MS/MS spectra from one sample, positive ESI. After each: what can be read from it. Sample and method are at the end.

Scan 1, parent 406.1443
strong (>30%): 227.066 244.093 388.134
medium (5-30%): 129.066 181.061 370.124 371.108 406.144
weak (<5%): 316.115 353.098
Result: Tentative composition C15H24N3O10+. Confidence 0.83. Elutes at 0.7 min.

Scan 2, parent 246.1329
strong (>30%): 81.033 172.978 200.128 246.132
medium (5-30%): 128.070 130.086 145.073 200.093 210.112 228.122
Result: C11H20NO5+; most likely C11H19NO5 as [M+H]+. No structure assigned. Class: Carboxylic acids and derivatives. Confidence 0.94. Elutes at 0.7 min.

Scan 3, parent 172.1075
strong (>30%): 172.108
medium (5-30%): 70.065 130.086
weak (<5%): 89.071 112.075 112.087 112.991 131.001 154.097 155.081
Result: C7H14N3O2+; most likely C7H13N3O2 as [M+H]+. No structure assigned. Confidence 0.96. Elutes at 0.7 min.
Structure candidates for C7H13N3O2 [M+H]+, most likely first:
- 2-(1-carbamimidoylpyrrolidin-2-yl)acetic acid, N=C(N)N1CCCC1CC(=O)O, p=0.50
- other, p=0.50

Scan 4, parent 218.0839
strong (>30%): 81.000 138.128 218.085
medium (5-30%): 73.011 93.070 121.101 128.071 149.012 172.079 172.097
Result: C9H16NO3S+; most likely C9H15NO3S as [M+H]+. No structure assigned. Confidence 0.73. Elutes at 0.8 min.

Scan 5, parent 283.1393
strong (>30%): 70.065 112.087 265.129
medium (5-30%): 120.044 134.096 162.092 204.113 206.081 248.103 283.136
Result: C12H19N4O4+; most likely C12H18N4O4 as [M+H]+. No structure assigned. Class: Carboxylic acids and derivatives. Confidence 0.92. Elutes at 2.1 min.
Structure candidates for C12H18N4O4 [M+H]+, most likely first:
- N=C(N)NCCCC(C(=O)O)n1c(C=O)ccc1CO (in silico), p=0.13
- NC(N)=NCCCC(N=Cc1ccc(CO)o1)C(=O)O, p=0.09
- other, p=0.78

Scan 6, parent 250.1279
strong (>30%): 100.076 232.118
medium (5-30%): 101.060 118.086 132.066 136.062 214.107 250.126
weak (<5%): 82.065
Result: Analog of 3-hydroxybutyroyl 5-aminovaleric acid (CC(O)CC(=O)NCCCCC(=O)O); mass difference +46.0055, +CH2O2. (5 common, 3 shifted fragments) Formula C10H19NO6, [M+H]+. Treat the relationship as a lead only. Elutes at 2.2 min.

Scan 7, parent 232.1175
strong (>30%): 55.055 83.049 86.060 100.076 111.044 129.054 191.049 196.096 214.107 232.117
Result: Tentative composition C10H18NO5+. Confidence 0.78. Elutes at 2.2 min.

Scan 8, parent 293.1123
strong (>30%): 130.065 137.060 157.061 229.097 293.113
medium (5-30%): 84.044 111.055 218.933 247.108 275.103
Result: The ion is C14H17N2O5+. Confidence 0.98. Elutes at 2.2 min.

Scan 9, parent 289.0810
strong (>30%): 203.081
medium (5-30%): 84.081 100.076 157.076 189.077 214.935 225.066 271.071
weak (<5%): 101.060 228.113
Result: Tentative composition C14H13N2O5+. Confidence 0.72. Elutes at 2.3 min.

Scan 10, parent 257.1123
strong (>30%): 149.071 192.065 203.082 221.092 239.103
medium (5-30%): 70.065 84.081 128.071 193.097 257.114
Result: C11H17N2O5+; most likely C11H16N2O5 as [M+H]+. No structure assigned. Confidence 0.79. Elutes at 2.3 min.

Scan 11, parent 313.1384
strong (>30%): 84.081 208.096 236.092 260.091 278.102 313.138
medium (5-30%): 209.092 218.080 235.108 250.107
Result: The ion is C14H21N2O6+. Confidence 0.94. Elutes at 2.3 min.

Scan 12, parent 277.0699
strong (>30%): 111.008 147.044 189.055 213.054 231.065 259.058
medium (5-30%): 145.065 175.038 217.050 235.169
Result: C14H13O6+; most likely C14H12O6 as [M+H]+. No structure assigned. Confidence 0.90. Elutes at 2.5 min.

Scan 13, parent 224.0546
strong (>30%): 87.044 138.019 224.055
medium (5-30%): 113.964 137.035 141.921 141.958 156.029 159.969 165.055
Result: The ion is C10H10NO5+. Another ion of the same compound would help confirm this. Confidence 0.94. Elutes at 2.7 min.

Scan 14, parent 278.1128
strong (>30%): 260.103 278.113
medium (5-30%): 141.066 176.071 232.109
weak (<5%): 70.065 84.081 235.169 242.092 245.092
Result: C13H16N3O4+; most likely C13H15N3O4 as [M+H]+. No structure assigned. Confidence 0.82. Elutes at 2.8 min.

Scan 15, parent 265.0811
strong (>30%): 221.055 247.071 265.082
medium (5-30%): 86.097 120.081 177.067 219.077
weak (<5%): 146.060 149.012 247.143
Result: The ion is C12H13N2O5+. Confidence 1.00. Elutes at 2.8 min.

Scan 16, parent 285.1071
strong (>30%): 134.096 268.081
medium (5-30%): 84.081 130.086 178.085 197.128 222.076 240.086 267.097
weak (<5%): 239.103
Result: The ion is C12H17N2O6+. Confidence 0.99. Elutes at 2.8 min.

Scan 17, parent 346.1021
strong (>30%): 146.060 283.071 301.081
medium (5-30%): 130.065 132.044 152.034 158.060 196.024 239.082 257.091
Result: The ion is C16H16N3O6+. Confidence 0.99. Elutes at 2.9 min.

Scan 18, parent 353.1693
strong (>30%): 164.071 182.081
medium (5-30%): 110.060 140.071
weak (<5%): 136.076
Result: The ion is C17H25N2O6+. Confidence 0.94. Elutes at 3.0 min.

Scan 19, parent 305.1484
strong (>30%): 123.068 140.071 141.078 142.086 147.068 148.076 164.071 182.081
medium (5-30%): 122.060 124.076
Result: Tentative composition C16H21N2O4+. Confidence 0.78. Elutes at 3.0 min.

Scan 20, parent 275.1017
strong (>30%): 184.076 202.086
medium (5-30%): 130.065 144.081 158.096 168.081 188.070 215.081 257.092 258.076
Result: Ion C14H15N2O4+; neutral C14H14N2O4, RDBE 9; structure open. Elutes at 3.1 min.

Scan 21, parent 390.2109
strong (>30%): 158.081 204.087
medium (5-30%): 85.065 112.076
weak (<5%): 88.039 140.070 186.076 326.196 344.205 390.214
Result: The ion is C18H32NO8+. Class: Carboxylic acids and derivatives. Confidence 0.99. Elutes at 3.1 min.

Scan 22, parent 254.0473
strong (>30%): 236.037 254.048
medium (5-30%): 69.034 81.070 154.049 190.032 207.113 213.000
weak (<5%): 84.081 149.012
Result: Tentative composition C11H12NO4S+. Confidence 0.80. Elutes at 3.3 min.

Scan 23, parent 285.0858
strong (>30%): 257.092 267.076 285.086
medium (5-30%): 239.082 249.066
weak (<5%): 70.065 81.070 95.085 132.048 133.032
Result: C15H13N2O4+; most likely C15H12N2O4 as [M+H]+. No structure assigned. Confidence 0.95. Elutes at 3.3 min.
Structure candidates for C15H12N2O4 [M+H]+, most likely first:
- 1-(2-carboxyethyl)-3-carboxy-beta-carboline, O=C(O)CCc1nc(C(=O)O)cc2c1[nH]c1ccccc12, p=0.48
- other, p=0.52

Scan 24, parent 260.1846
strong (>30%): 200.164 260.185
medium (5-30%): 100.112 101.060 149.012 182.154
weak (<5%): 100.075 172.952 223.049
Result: The ion is C13H26NO4+. Confidence 0.99. Elutes at 3.4 min.

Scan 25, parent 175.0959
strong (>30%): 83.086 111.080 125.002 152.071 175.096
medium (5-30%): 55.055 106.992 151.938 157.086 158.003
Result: C8H15O4+; most likely C8H14O4 as [M+H]+. No structure assigned. Confidence 0.97. Elutes at 3.5 min.
Structure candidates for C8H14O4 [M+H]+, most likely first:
- Suberic acid, O=C(O)CCCCCCC(=O)O, p=0.28
- other, p=0.72

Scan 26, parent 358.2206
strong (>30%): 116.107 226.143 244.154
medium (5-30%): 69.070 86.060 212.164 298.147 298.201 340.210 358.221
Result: Tentative composition C18H32NO6+. Confidence 0.81. Elutes at 3.5 min.

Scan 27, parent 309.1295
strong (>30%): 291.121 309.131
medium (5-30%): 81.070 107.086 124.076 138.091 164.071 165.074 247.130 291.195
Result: C14H22NaO6+; most likely C14H22O6 as [M+Na]+. No structure assigned. Confidence 0.95. Elutes at 3.6 min.

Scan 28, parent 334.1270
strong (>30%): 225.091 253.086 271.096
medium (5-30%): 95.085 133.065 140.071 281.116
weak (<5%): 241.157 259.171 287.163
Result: C17H20NO6+; most likely C17H16O6 as [M+NH4]+. No structure assigned. Confidence 0.84. Elutes at 3.8 min.

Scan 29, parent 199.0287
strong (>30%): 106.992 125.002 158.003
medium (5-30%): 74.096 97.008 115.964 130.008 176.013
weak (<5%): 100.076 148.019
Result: No annotation. Elutes at 3.8 min.

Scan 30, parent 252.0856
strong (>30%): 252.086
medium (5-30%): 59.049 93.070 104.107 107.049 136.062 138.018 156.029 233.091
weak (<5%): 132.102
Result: The ion is C12H14NO5+. Another ion of the same compound would help confirm this. Confidence 0.93. Elutes at 3.8 min.

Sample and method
Source: Equus quagga boehmi
Mass spectrometer: Q Exactive
Material: feces
Method: LC-MS/MS, Q Exactive, DDA
Extract: 50% methanol
Project: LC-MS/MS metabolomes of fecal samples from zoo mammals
Keywords: Feces
